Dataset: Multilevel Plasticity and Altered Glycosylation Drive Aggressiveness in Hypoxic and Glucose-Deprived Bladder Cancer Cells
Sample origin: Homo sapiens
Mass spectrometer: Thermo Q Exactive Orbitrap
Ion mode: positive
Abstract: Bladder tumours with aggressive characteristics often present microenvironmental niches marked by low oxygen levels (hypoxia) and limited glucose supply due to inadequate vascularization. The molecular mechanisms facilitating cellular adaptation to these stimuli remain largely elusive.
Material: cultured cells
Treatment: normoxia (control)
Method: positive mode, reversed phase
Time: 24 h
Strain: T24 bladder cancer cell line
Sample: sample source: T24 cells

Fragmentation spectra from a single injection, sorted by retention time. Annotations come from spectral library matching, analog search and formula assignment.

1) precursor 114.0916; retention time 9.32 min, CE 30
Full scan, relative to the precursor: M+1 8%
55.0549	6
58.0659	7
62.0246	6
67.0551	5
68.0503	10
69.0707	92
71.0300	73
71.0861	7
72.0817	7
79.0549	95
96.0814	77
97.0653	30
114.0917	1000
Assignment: The precursor loses H3N (ammonia) to 97.0653, H2O (water) to 96.0814, CHNO (isocyanic acid) to 71.0861. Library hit: Caprolactam; C6H11NO; [M+H]+; C1CCCCNC1=O. Ambiguous: Cyclohexanone oxime (ON=C1CCCCC1) fits too.

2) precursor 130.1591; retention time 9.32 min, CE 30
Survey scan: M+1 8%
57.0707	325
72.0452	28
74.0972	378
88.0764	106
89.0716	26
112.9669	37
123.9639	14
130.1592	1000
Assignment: Peaks explained: 74.0972 C4H12N+, 57.0707 C4H9+. The ion is C8H20N+. Class: Organonitrogen compounds.

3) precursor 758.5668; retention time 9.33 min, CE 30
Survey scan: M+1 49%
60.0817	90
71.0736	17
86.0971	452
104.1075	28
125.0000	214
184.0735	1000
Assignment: Main product ions: 184.0735 C5H15NO4P+, 125.0000 C2H6O4P+, 86.0971 C5H12N+. Lipid: PC 34:2 (C42H80NO8P, [M+H]+).
